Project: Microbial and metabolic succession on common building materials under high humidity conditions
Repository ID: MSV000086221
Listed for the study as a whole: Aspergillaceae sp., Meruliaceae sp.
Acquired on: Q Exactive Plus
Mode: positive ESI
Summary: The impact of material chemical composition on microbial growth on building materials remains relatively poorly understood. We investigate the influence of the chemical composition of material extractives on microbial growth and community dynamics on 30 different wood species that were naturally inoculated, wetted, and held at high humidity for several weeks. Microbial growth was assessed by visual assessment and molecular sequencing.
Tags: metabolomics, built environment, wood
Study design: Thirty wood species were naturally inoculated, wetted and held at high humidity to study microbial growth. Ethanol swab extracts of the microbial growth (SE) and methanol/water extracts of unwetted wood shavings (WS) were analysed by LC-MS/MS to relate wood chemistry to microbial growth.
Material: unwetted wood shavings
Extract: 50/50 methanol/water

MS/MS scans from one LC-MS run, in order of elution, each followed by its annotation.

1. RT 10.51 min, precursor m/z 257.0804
strong (>30%): 137.023 [C7H5O3+ (C8H8O lost)] 147.044 [C9H7O2+ (C6H6O2 lost)] 229.086 [C14H13O3+ (CO lost)] 257.080 [C15H13O4+ (precursor)]
medium (5-30%): 163.039 [C9H7O3+ (C6H6O lost)] 211.075 [C14H11O2+ (CH2O2 lost)] 239.070 [C15H11O3+ (H2O lost)] 242.057
weak (<5%): 117.033 119.049 123.044 138.026 148.047 149.023 215.070 230.089 240.072 241.049
Result: Likely formula C15H12O4 ([M+H]+, ion C15H13O4+). Estimated probability 0.85.
Possible structures for C15H12O4 [M+H]+ (probability): isoliquiritigenin, O=C(C=Cc1ccc(O)cc1)c1ccc(O)cc1O 24% | Liquiritigenin, O=C1CC(c2ccc(O)cc2)Oc2cc(O)ccc21 11% | O=C1C(=C2C=CC(O)=CC2)COc2cc(O)ccc21 8% | 2-Dehydro-O-desmethylangolensin, C=C(C(=O)c1ccc(O)cc1O)c1ccc(O)cc1 4% | other 53%

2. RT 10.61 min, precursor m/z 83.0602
strong (>30%): 83.060 [C4H7N2+ (precursor)]
medium (5-30%): 56.050 [C3H6N+ (HCN lost)]
weak (<5%): 56.992 74.096
Result: Likely formula C4H6N2 ([M+H]+, ion C4H7N2+). Likely class: Azoles. Estimated probability 0.99.
Possible structures for C4H6N2 [M+H]+ (probability): Fomepizole, Cc1cn[nH]c1 43% | 1-Methylimidazole, Cn1ccnc1 13% | N-methylpyrazole, Cn1cccn1 5% | other 39%

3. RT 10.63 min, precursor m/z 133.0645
strong (>30%): 105.070 [C8H9+ (CO lost)] 133.065 [C9H9O+ (precursor)]
medium (5-30%): 79.997 89.002 117.959
weak (<5%): 75.026 79.054 [C6H7+ (C3H2O lost)] 80.995 87.044 88.004 90.000 91.054 103.054 106.073 115.054 115.964 119.957
Result: Composition C9H9O+; not identified further. Estimated probability 1.00.

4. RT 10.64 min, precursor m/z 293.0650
strong (>30%): 157.050 [C7H9O4+ (C7H4O3 lost)] 275.054 [C14H11O6+ (H2O lost)] 293.065 [C14H13O7+ (precursor)]
medium (5-30%): 115.039 [C5H7O3+ (C9H6O4 lost)] 129.018 [C5H5O4+ (C9H8O3 lost)] 243.028 [C13H7O5+ (CH6O2 lost)] 260.030
weak (<5%): 65.919 80.079 101.110 120.057 121.060 230.022 233.259 247.061 271.992 276.059
Result: Likely formula C14H12O7 ([M+H]+, ion C14H13O7+). Estimated probability 0.83.

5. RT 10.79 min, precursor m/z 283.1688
strong (>30%): 107.049 [C7H7O+ (C12H16O lost)]
medium (5-30%): 108.052 133.065 [C9H9O+ (C10H14O lost)] 147.080 [C10H11O+ (C9H12O lost)] 189.127 [C13H17O+ (C6H6O lost)] 255.065
weak (<5%): 75.026 80.080 98.984 99.044 113.964 121.064 149.060 186.222 211.076 227.070 239.069 241.086
Result: Composition C19H23O2+; not identified further. Estimated probability 1.00.
Possible structures for C19H24O3 [M+H-H2O]+ (probability): Centrolobol, Oc1ccc(CCCCC(O)CCc2ccc(O)cc2)cc1 10% | other 90%

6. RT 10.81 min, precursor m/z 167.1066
strong (>30%): 59.049 [C3H7O+ (C7H8O lost)] 73.065 [C4H9O+ (C6H6O lost)] 84.960 89.060 126.972
medium (5-30%): 79.054 [C6H7+ (C4H8O2 lost)] 85.945 93.070 [C7H9+ (C3H6O2 lost)] 107.050 [C7H7O+ (C3H8O lost)] 107.085 [C8H11+ (C2H4O2 lost)] 108.962 109.065 [C7H9O+ (C3H6O lost)] 111.021 121.101 [C9H13+ (CH2O2 lost)] 125.964 143.968 149.023 151.097
Result: Composition C10H15O2+; not identified further. Estimated probability 0.93.

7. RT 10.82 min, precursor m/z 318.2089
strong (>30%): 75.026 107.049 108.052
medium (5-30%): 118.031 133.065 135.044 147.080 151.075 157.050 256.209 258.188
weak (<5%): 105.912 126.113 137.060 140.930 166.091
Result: No confident match or formula.

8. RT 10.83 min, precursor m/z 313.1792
strong (>30%): 107.049 [C7H7O+]
medium (5-30%): 91.054 [C7H7+] 121.065 [C8H9O+ (C12H16O2 lost)] 147.080 [C10H11O+ (C10H14O2 lost)] 149.023 [C8H5O3+ (C12H20 lost)]
weak (<5%): 92.057 99.080 108.052 133.064 175.111 187.112
Result: Tentative composition C20H25O3+. Estimated probability 0.85.

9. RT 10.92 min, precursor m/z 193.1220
strong (>30%): 59.049 [C3H7O+ (C9H10O lost)] 111.968 121.065 [C8H9O+ (C4H8O lost)] 133.028 133.065 [C9H9O+ (C3H8O lost)] 147.080 [C10H11O+ (C2H6O lost)] 161.059 175.112 [C12H15O+ (H2O lost)]
medium (5-30%): 70.941 105.045 105.070 [C8H9+ (C4H8O2 lost)] 117.037 119.049 [C8H7O+ (C4H10O lost)] 134.068 135.116 [C10H15+ (C2H2O2 lost)] 151.979 165.055 176.115
Result: Likely formula C12H16O2 ([M+H]+, ion C12H17O2+). Estimated probability 0.93.
Possible structures for C12H16O2 [M+H]+ (probability): 2-(5-methyl-2,3-dihydro-1-benzofuran-2-yl)propan-2-ol, Cc1ccc2c(c1)CC(C(C)(C)O)O2 10% | other 90%

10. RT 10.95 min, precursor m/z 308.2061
strong (>30%): 55.054 [C4H7+] 117.054 [C5H9O3+ (C9H21NO3 lost)]
medium (5-30%): 63.008 [CH3O3+] 73.065 [C4H9O+] 179.055 [C6H11O6+ (C8H19N lost)]
weak (<5%): 53.039 86.020 89.059 98.984 109.101 118.058 125.994 142.974 169.003
Result: Composition C14H30NO6+; not identified further. Estimated probability 0.99.

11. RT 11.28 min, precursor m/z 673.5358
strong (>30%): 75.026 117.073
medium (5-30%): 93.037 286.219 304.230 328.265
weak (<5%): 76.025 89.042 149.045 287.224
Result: Not annotated.

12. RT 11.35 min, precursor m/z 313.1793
strong (>30%): 91.054 [C7H7+] 107.049 [C7H7O+]
medium (5-30%): 121.064 [C8H9O+ (C12H16O2 lost)] 147.080 [C10H11O+ (C10H14O2 lost)] 149.023 [C8H5O3+ (C12H20 lost)]
weak (<5%): 92.057 108.052 133.065 175.111 187.112
Result: Tentative composition C20H25O3+. Estimated probability 0.85.

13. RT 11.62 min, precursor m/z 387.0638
strong (>30%): 369.053 [C18H13N2O5S+ (H2O lost)] 387.063 [C18H15N2O6S+ (precursor)]
medium (5-30%): 106.065 [C7H8N+] 111.044 [C6H7O2+] 122.060 [C7H8NO+] 205.873 219.090 [C15H11N2+ (C3H4O6S lost)] 356.830 370.057
weak (<5%): 67.995 69.057
Result: Likely formula C18H14N2O6S ([M+H]+, ion C18H15N2O6S+). Likely class: Naphthalenes. Estimated probability 0.95.
Possible structures for C18H14N2O6S [M+H]+ (probability): Cc1ccc(N=Nc2c(O)c(C(=O)O)cc3ccccc23)c(S(=O)(=O)O)c1 46% | Cc1ccccc1N=Nc1c(O)c(C(=O)O)cc2cc(S(=O)(=O)O)ccc12 (in silico) 6% | other 48%

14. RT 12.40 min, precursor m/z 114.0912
strong (>30%): 114.091 [C6H12NO+ (precursor)]
medium (5-30%): 73.065 [C4H9O+ (C2H3N lost)]
weak (<5%): 69.070 [C5H9+ (CH3NO lost)] 79.054 [C6H7+ (H2O + NH3 lost)] 96.081 [C6H10N+ (H2O lost)]
Result: Composition C6H12NO+; not identified further. Estimated probability 1.00.

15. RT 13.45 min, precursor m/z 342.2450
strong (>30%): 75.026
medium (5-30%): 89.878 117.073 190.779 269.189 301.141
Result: Unassigned.

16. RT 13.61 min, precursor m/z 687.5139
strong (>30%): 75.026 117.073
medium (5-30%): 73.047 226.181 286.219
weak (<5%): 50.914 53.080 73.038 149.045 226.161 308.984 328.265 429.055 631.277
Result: Not annotated.

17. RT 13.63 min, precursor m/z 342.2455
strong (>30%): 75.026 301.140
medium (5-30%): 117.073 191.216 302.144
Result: Not annotated.

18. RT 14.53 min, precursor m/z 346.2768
strong (>30%): 75.026 [C3H7S+] 286.219 [C16H32NOS+ (C3H8O lost)]
medium (5-30%): 93.036 [C3H9OS+] 117.073 [C6H13S+] 287.221 304.229 [C16H34NO2S+ (C3H6 lost)]
weak (<5%): 76.025 76.029 89.042 107.052 230.211 [C13H28NO2+ (C6H12S lost)] 235.870 242.228 305.232 318.246
Result: C19H40NO2S+ fits the precursor and fragments; [M+H]+ of C19H39NO2S. Structure not assigned.
